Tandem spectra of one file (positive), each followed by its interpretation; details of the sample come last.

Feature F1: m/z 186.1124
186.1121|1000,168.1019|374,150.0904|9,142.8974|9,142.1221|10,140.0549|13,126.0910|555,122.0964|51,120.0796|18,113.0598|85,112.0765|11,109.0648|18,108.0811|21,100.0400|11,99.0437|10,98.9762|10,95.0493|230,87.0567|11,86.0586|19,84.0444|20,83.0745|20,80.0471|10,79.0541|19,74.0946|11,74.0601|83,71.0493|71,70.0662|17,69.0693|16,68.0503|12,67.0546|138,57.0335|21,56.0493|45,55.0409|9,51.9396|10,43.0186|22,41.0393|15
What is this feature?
C9H16NO3+; most likely C9H15NO3 as [M+H]+. No structure assigned. Retention 67 s.
Annotated peaks: m/z 56.0493 C3H6N+; m/z 67.0546 C5H7+; m/z 71.0493 C4H7O+; m/z 74.0601 C3H8NO+; m/z 95.0493 C6H7O+ (C3H9NO2 lost); m/z 113.0598 C6H9O2+ (C3H7NO lost); m/z 122.0964 C8H12N+ (CH2O2 + H2O lost); m/z 126.0910 C7H12NO+ (C2H4O2 lost); m/z 168.1019 C9H14NO2+ (H2O lost); m/z 186.1121 precursor

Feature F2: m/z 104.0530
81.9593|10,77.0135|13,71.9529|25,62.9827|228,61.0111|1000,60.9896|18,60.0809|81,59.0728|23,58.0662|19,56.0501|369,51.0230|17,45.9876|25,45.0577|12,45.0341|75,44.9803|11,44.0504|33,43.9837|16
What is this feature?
Ion formula C4H10NS+; adduct and structure open. May be an in-source fragment. Retention 75 s.
Annotated peaks: m/z 56.0501 C3H6N+ (CH4S lost); m/z 60.0809 C3H10N+ (CS lost); m/z 61.0111 C2H5S+ (C2H5N lost)

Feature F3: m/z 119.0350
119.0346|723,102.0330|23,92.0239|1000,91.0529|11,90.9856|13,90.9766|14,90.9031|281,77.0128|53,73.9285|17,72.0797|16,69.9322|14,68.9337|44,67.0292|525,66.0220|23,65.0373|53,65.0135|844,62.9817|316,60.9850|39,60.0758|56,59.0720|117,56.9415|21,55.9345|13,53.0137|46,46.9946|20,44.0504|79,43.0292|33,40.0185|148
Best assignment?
C5H3N4+; most likely C5H2N4 as [M+H]+. No structure assigned. Retention 90 s.
Chance of each structure for C5H2N4 [M+H]+: 2,2-dicyanoethenylcyanamide, N#CNC=C(C#N)C#N, p=31%; N#CC(=N)C(=C=N)C#N (in silico), p=4%; 1H-imidazole-4,5-dicarbonitrile, N#Cc1nc[nH]c1C#N, p=3%; something else, p=62%
Annotated peaks: m/z 53.0137 C2HN2+ (C3H2N2 lost); m/z 65.0135 C3HN2+ (C2H2N2 lost); m/z 77.0128 C4HN2+ (CH2N2 lost); m/z 92.0239 C4H2N3+ (HCN lost); m/z 119.0346 precursor

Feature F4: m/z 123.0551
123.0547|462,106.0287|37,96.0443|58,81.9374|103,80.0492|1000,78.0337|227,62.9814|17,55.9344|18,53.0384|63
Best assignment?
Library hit: Nicotinamide; C6H6N2O; [M+H]+; c1(C(=N)O)cccnc1. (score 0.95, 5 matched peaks). Retention 90 s.
Annotated peaks: m/z 53.0384 C4H5+ (C2H2N2O lost); m/z 78.0337 C5H4N+ (CH3NO lost); m/z 80.0492 C5H6N+ (HNCO lost); m/z 96.0443 C5H6NO+ (HCN lost); m/z 106.0287 C6H4NO+ (NH3 lost); m/z 123.0547 precursor

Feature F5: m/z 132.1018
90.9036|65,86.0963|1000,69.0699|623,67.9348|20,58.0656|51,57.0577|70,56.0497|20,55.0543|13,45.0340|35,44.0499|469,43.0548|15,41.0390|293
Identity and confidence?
[M+H]+ of C6H13NO2. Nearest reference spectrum Isoleucine, CCC(C)C(N)C(=O)O; the fit is partial, so an isomer is as likely. Ambiguous: Norleucine (CCCCC(N)C(=O)O) fits too. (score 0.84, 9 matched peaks). Retention 115 s.
Annotated peaks: m/z 41.0390 C3H5+ (C3H9NO2 lost); m/z 44.0499 C2H6N+ (C4H8O2 lost); m/z 45.0340 C2H5O+ (C4H9NO lost); m/z 55.0543 C4H7+ (C2H7NO2 lost); m/z 56.0497 C3H6N+ (C3H8O2 lost); m/z 58.0656 C3H8N+ (C3H6O2 lost); m/z 69.0699 C5H9+ (CH5NO2 lost); m/z 86.0963 C5H12N+ (CH2O2 lost)

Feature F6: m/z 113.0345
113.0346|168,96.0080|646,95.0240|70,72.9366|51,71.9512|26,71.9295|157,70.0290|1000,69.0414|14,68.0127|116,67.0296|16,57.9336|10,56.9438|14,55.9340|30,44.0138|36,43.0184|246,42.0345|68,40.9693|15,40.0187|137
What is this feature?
C4H4N2O2, seen as [M+H]+. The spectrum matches Uracil, c1cnc(O)nc1O (MSI level 2). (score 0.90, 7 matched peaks). Retention 116 s.
Annotated peaks: m/z 40.0187 C2H2N+ (C2H3NO2 lost); m/z 42.0345 C2H4N+ (C2HNO2 lost); m/z 43.0184 C2H3O+ (C2H2N2O lost); m/z 68.0127 C3H2NO+ (CH3NO lost); m/z 70.0290 C3H4NO+ (HNCO lost); m/z 95.0240 C4H3N2O+ (H2O lost); m/z 96.0080 C4H2NO2+ (NH3 lost); m/z 113.0346 precursor

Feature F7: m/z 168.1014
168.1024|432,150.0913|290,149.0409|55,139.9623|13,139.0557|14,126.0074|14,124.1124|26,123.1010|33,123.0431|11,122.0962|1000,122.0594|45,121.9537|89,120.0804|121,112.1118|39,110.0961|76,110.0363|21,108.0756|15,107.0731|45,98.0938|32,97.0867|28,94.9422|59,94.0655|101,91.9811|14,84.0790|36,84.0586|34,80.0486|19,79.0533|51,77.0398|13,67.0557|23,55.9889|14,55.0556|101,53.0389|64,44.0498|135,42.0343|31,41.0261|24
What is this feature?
C9H14NO2+; most likely C9H13NO2 as [M+H]+. No structure assigned. Retention 161 s.
Annotated peaks: m/z 44.0498 C2H6N+; m/z 53.0389 C4H5+; m/z 79.0533 C6H7+ (C3H7NO2 lost); m/z 94.0655 C6H8N+ (C3H6O2 lost); m/z 110.0961 C7H12N+ (C2H2O2 lost); m/z 120.0804 C8H10N+ (CH4O2 lost); m/z 122.0594 C7H8NO+ (C2H6O lost); m/z 122.0962 C8H12N+ (CH2O2 lost); m/z 150.0913 C9H12NO+ (H2O lost); m/z 168.1024 precursor

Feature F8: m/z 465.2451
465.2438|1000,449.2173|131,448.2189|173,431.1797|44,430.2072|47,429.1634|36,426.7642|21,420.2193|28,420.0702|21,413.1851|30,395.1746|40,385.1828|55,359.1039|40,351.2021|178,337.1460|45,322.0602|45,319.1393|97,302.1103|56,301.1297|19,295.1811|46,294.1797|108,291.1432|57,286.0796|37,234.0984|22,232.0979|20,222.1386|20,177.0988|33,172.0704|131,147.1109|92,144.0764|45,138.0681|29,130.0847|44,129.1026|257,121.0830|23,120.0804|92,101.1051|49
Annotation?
Ion formula probably C21H33N6O6+. Retention 171 s.
Annotated peaks: m/z 120.0804 C8H10N+; m/z 129.1026 C6H13N2O+; m/z 138.0681 C8H10O2+•; m/z 144.0764 C5H10N3O2+; m/z 177.0988 C5H13N4O3+; m/z 234.0984 C10H12N5O2+; m/z 294.1797 C15H24N3O3+; m/z 301.1297 C15H17N4O3+; m/z 302.1103 C10H16N5O6+; m/z 319.1393 C15H19N4O4+; m/z 351.2021 C17H27N4O4+; m/z 385.1828 C15H25N6O6+ (C6H8 lost); m/z 430.2072 C21H28N5O5+ (H2O + NH3 lost); m/z 448.2189 C21H30N5O6+ (NH3 lost); m/z 465.2438 precursor

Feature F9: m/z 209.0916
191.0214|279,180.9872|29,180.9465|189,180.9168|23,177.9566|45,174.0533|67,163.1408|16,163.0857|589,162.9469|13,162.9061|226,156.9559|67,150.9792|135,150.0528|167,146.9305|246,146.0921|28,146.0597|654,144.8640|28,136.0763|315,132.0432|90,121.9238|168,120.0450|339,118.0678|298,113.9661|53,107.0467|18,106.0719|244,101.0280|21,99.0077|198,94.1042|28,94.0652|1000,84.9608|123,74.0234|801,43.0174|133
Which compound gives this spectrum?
Ion formula C10H13N2O3+; adduct and structure open. Another ion of the same compound would help confirm this. Retention 177 s.
Annotated peaks: m/z 43.0174 C2H3O+; m/z 74.0234 C2H4NO2+; m/z 94.0652 C6H8N+; m/z 99.0077 C4H3O3+; m/z 120.0450 C7H6NO+ (C3H7NO2 lost); m/z 136.0763 C8H10NO+ (C2H3NO2 lost); m/z 146.0597 C9H8NO+ (CH5NO2 lost); m/z 163.0857 C9H11N2O+ (CH2O2 lost)

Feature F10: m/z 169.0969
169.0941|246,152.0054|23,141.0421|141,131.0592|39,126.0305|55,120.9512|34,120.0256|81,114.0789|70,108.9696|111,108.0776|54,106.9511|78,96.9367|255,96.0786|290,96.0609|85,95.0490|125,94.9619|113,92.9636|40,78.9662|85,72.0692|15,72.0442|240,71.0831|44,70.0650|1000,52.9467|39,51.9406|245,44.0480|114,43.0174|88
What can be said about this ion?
C8H13N2O2+; most likely C8H12N2O2 as [M+H]+. No structure assigned. Retention 201 s.
Chance of each structure for C8H12N2O2 [M+H]+: Cyclo(-Ala-Pro), CC1N=C(O)C2CCCN2C1=O, p=40%; CC1C(=O)NC(=O)C2CCCN12, p=7%; something else, p=53%
Annotated peaks: m/z 43.0174 C2H3O+; m/z 70.0650 C4H8N+ (C4H5NO2 lost); m/z 72.0442 C3H6NO+ (C5H7NO lost); m/z 95.0490 C6H7O+ (C2H6N2O lost)

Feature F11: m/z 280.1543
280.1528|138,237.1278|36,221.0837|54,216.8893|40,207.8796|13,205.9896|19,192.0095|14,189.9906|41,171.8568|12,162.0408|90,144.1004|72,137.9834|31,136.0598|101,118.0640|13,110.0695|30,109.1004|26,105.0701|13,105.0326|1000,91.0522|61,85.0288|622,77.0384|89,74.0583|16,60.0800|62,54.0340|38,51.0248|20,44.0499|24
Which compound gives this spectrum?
Ion formula C15H22NO4+; adduct and structure open. Retention 271 s.
Chance of each structure for C15H21NO4 [M+H]+: Phenylacetyl-carnitine, C[N+](C)(C)CC(CC(=O)[O-])OC(=O)Cc1ccccc1, p=30%; something else, p=70%
Annotated peaks: m/z 60.0800 C3H10N+; m/z 77.0384 C6H5+; m/z 85.0288 C4H5O2+; m/z 105.0326 C7H5O+; m/z 136.0598 C4H10NO4+; m/z 280.1528 precursor

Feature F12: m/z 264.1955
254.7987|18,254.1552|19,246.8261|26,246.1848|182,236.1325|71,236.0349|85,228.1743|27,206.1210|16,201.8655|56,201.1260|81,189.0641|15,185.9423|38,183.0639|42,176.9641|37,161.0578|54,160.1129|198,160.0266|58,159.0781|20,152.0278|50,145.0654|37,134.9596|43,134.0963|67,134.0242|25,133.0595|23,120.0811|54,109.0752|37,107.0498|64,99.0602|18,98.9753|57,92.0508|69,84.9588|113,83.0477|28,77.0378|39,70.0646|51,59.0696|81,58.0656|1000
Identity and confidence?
C16H26NO2+; most likely C16H25NO2 as [M+H]+. No structure assigned. Retention 316 s.
Chance of each structure for C16H25NO2 [M+H]+: Desvenlafaxine, CN(C)CC(c1ccc(O)cc1)C1(O)CCCCC1, p=38%; Tramadol, COc1cccc(C2(O)CCCCC2CN(C)C)c1, p=7%; 2-[2-(dimethylamino)-1-(1-hydroxycyclohexyl)ethyl]phenol, CN(C)CC(c1ccccc1O)C1(O)CCCCC1, p=3%; something else, p=52%
Annotated peaks: m/z 58.0656 C3H8N+; m/z 70.0646 C4H8N+; m/z 107.0498 C7H7O+; m/z 120.0811 C8H10N+; m/z 134.0963 C9H12N+; m/z 246.1848 C16H24NO+ (H2O lost)

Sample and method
Organism or sample type: Homo sapiens
Instrument: 6545 Q-TOF LC/MS
Sample: dose: 5 uL injection; method: reversed-phase LC
Study: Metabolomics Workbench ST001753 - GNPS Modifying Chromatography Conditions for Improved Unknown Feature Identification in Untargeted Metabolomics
